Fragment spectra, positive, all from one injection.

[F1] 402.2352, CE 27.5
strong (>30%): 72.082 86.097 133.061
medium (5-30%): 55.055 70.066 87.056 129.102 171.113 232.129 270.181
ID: Ion C17H32N5O6+, likely [M+H]+ of C17H31N5O6; structure open. Likely class: Polypeptides.
Candidates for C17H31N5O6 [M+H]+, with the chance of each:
- CCC(C)C(N)C(=O)NCC(=O)NC(C(=O)NC(CC(N)=O)C(=O)O)C(C)C (in silico): 10%
- CC(C)CC(N)C(=O)NCC(=O)NC(C(=O)NC(CC(N)=O)C(=O)O)C(C)C (in silico): 6%
- other: 84%
Peak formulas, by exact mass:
- 232.129 C9H18N3O4+ (C8H14N2O2 lost)
- 171.113 C8H15N2O2+
- 133.061 C4H9N2O3+
- 129.102 C6H13N2O+
- 87.056 C3H7N2O+
- 86.097 C5H12N+
- 72.082 C4H10N+
- 70.066 C4H8N+
- 55.055 C4H7+

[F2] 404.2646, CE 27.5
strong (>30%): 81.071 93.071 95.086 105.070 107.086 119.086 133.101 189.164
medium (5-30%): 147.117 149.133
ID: Ion C20H38NO7+, likely [M+NH4]+ of C20H34O7; structure open.
Peak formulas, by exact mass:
- 189.164 C14H21+
- 149.133 C11H17+
- 147.117 C11H15+
- 133.101 C10H13+
- 119.086 C9H11+
- 107.086 C8H11+
- 105.070 C8H9+
- 95.086 C7H11+
- 93.071 C7H9+
- 81.071 C6H9+

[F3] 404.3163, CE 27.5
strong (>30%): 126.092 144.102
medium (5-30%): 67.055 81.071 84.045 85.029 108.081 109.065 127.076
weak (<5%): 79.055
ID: Ion C25H42NO3+, likely [M+H]+ of C25H41NO3; structure open.
Peak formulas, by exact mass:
- 144.102 C7H14NO2+
- 127.076 C7H11O2+
- 126.092 C7H12NO+
- 109.065 C7H9O+
- 108.081 C7H10N+
- 85.029 C4H5O2+
- 84.045 C4H6NO+
- 81.071 C6H9+
- 79.055 C6H7+
- 67.055 C5H7+

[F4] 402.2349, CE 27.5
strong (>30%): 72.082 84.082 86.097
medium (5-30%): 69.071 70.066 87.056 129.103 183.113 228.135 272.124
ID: Ion C17H32N5O6+, likely [M+H]+ of C17H31N5O6; structure open. Likely class: Polypeptides.
Peak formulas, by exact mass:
- 272.124 C11H18N3O5+ (C6H14N2O lost)
- 228.135 C10H18N3O3+ (C7H14N2O3 lost)
- 183.113 C9H15N2O2+
- 129.103 C6H13N2O+
- 87.056 C3H7N2O+
- 86.097 C5H12N+
- 84.082 C5H10N+
- 72.082 C4H10N+
- 70.066 C4H8N+
- 69.071 C5H9+

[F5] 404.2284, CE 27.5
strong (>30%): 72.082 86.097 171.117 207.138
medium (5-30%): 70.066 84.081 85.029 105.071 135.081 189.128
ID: Composition C19H34NO8+; not identified further. Likely class: Prenol lipids.
Peak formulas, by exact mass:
- 207.138 C13H19O2+ (C6H15NO6 lost)
- 189.128 C13H17O+
- 171.117 C13H15+
- 135.081 C9H11O+
- 105.071 C8H9+
- 85.029 C4H5O2+

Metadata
Species named by the depositors: Lycium chinense
Acquired on: Q Exactive
Data set: Reference metabolome of Lycium chinense, several tissues, redundant spectra removed
